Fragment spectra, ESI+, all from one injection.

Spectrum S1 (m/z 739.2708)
381.1295, 100 [C20H22NaO6+]
337.1070, 32 [C20H17O5+]
382.1350, 20
311.1326, 19 [C12H23O9+]
737.2747, 14
133.0806, 14
205.1214, 13 [C13H17O2+]
737.5107, 13
383.1326, 12
335.2247, 10
255.1237, 10
251.1180, 9
291.1829, 9
568.0023, 9
Result: The ion is C40H44NaO12+. tR 6.2 min.

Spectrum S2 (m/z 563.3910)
383.3280, 100 [C27H43O+]
384.3333, 25
325.1968, 15
261.1029, 3
401.3403, 3
561.3270, 2
157.0999, 2
385.3371, 2
159.1145, 2
Result: C33H55O7+; most likely C33H54O7 as [M+H]+. No structure assigned. Class: Steroids and steroid derivatives. tR 7.7 min.

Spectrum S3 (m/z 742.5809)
262.2509, 100 [C18H32N+]
309.2764, 27 [C20H37O2+]
263.2526, 24
544.5068, 24 [C36H66NO2+]
562.5193, 20 [C36H68NO3+]
280.2606, 18
563.5242, 14
724.5729, 13 [C42H78NO8+ loss of H2O]
532.5045, 10 [C35H66NO2+]
505.3344, 8 [C26H49O9+]
300.2863, 8
233.1658, 7
337.1058, 7
250.2467, 7
Result: C42H80NO9+; most likely C42H79NO9 as [M+H]+. No structure assigned. Class: Sphingolipids. tR 10.8 min.

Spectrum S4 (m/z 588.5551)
283.2611, 100 [C18H35O2+]
284.2669, 17
588.5534, 3 [C35H74NO5+ precursor]
283.3089, 3
395.3664, 3
307.2631, 2
305.1767, 2
559.4200, 2
Result: C35H74NO5+; most likely C35H70O5 as [M+NH4]+. No structure assigned. tR 11.4 min.
Chance of each structure for C35H70O5 [M+NH4]+: 2-[2-(2-tridecoxyethoxy)ethoxy]ethyl hexadecanoate, CCCCCCCCCCCCCCCC(=O)OCCOCCOCCOCCCCCCCCCCCCC 0.51 | not listed 0.49

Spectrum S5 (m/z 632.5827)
283.2617, 100 [C18H35O2+]
317.1718, 25
284.2649, 21
318.1754, 9
629.4689, 7
630.4738, 6
319.1790, 3
Result: C37H78NO6+; most likely C37H74O6 as [M+NH4]+. No structure assigned. Class: Fatty Acyls. tR 11.7 min.
Chance of each structure for C37H74O6 [M+NH4]+: CCCCCCCCCCCCCCCC(=O)OCCOCCOCCOCCOCCCCCCCCCCCCC 0.50 | not listed 0.50

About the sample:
Sample origin: Homo sapiens
Mass spectrometer: maXis
Study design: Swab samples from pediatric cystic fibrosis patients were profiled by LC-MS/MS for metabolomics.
Method: maXis LC-MS/MS
Clinical group: pediatric cystic fibrosis
Title: Pediatric CF samples
